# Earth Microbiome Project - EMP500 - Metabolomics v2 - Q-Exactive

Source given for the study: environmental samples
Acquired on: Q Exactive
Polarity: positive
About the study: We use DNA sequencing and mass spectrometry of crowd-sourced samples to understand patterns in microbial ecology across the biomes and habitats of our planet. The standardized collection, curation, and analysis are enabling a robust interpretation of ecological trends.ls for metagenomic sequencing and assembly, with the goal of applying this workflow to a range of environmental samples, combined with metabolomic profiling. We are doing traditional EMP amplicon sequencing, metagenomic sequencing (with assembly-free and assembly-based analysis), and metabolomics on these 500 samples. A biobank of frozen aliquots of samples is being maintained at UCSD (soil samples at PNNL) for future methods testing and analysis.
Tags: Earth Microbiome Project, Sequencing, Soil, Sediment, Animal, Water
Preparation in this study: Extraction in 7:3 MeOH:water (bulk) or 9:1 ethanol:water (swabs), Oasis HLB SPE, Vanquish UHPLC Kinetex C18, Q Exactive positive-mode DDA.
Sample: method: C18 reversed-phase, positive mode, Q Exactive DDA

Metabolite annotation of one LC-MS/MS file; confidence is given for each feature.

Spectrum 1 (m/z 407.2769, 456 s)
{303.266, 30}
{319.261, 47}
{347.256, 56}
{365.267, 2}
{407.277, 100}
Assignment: C22H40NaO5+; most likely C22H40O5 as [M+Na]+. No structure assigned. Estimated probability 0.95.
Peaks:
  303.266 = C19H36NaO+
  319.261 = C19H36NaO2+ (loss of C3H4O3)
  347.256 = C20H36NaO3+ (loss of C2H4O2)
  407.277 = C22H40NaO5+ (precursor)

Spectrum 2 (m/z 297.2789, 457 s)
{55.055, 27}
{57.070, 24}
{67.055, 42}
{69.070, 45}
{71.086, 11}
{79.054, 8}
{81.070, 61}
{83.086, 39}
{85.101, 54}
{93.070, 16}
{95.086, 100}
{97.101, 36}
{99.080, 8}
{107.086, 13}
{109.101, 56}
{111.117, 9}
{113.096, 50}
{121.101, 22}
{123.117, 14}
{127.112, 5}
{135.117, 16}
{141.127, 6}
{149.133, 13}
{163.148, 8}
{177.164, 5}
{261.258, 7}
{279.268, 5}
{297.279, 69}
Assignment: Ion formula C19H37O2+; adduct and structure open. Estimated probability 1.00.
Peaks:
  55.055 = C4H7+
  57.070 = C4H9+
  67.055 = C5H7+
  69.070 = C5H9+
  71.086 = C5H11+
  79.054 = C6H7+
  81.070 = C6H9+
  83.086 = C6H11+
  85.101 = C6H13+
  93.070 = C7H9+
  95.086 = C7H11+
  97.101 = C7H13+
  99.080 = C6H11O+
  107.086 = C8H11+
  109.101 = C8H13+
  111.117 = C8H15+
  113.096 = C7H13O+
  127.112 = C8H15O+
  141.127 = C9H17O+
  149.133 = C11H17+
  163.148 = C12H19+
  261.258 = C19H33+ (loss of 2 H2O)
  279.268 = C19H35O+ (loss of H2O)
  297.279 = C19H37O2+ (precursor)

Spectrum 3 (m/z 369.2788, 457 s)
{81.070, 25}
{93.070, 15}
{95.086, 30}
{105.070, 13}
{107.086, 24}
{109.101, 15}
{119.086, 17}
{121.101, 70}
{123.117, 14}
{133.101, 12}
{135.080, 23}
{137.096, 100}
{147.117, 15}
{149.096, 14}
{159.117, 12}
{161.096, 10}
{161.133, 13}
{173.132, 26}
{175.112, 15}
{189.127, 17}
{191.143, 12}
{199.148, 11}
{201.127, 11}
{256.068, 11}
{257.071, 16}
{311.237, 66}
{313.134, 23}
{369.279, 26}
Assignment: Ion formula C25H37O2+; adduct and structure open. Another ion of the same compound would help confirm this. Estimated probability 0.96.
Peaks:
  81.070 = C6H9+
  93.070 = C7H9+
  95.086 = C7H11+
  105.070 = C8H9+
  107.086 = C8H11+
  109.101 = C8H13+
  119.086 = C9H11+
  135.080 = C9H11O+
  137.096 = C9H13O+
  147.117 = C11H15+
  149.096 = C10H13O+
  159.117 = C12H15+
  161.096 = C11H13O+
  161.133 = C12H17+
  173.132 = C13H17+
  175.112 = C12H15O+
  189.127 = C13H17O+
  191.143 = C13H19O+
  199.148 = C15H19+
  201.127 = C14H17O+
  311.237 = C22H31O+ (loss of C3H6O)
  369.279 = C25H37O2+ (precursor)

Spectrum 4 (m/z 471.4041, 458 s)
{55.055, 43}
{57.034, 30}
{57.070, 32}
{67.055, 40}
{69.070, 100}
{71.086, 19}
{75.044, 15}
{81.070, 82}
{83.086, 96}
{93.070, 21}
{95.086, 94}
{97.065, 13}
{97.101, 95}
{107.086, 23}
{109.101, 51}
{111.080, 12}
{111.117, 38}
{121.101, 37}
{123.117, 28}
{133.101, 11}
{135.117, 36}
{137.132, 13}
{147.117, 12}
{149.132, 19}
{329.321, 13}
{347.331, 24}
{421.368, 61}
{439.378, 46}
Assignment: Tentative composition C28H55O5+. Estimated probability 0.70.
Peaks:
  55.055 = C4H7+
  57.034 = C3H5O+
  57.070 = C4H9+
  67.055 = C5H7+
  69.070 = C5H9+
  71.086 = C5H11+
  75.044 = C3H7O2+
  81.070 = C6H9+
  83.086 = C6H11+
  93.070 = C7H9+
  95.086 = C7H11+
  97.065 = C6H9O+
  97.101 = C7H13+
  107.086 = C8H11+
  109.101 = C8H13+
  111.080 = C7H11O+
  111.117 = C8H15+
  137.132 = C10H17+
  147.117 = C11H15+
  149.132 = C11H17+
  421.368 = C27H49O3+ (loss of CH6O2)
  439.378 = C27H51O4+ (loss of CH4O)

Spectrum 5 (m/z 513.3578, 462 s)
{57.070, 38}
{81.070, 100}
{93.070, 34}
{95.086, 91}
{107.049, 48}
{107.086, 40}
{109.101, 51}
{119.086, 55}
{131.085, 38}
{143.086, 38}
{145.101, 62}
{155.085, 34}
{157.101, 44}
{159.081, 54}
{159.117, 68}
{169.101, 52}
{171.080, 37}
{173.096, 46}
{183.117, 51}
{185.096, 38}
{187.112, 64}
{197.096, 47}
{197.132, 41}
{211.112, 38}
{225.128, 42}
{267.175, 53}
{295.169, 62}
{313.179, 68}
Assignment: Ion formula C32H49O5+; adduct and structure open. Estimated probability 0.97.
Peaks:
  57.070 = C4H9+
  81.070 = C6H9+
  93.070 = C7H9+
  95.086 = C7H11+
  107.049 = C7H7O+
  107.086 = C8H11+
  109.101 = C8H13+
  119.086 = C9H11+
  131.085 = C10H11+
  143.086 = C11H11+
  145.101 = C11H13+
  155.085 = C12H11+
  157.101 = C12H13+
  159.081 = C11H11O+
  159.117 = C12H15+
  169.101 = C13H13+
  171.080 = C12H11O+
  173.096 = C12H13O+
  183.117 = C14H15+
  185.096 = C13H13O+
  187.112 = C13H15O+
  197.096 = C14H13O+
  197.132 = C15H17+
  211.112 = C15H15O+
  225.128 = C16H17O+
  267.175 = C19H23O+
  295.169 = C20H23O2+
  313.179 = C20H25O3+
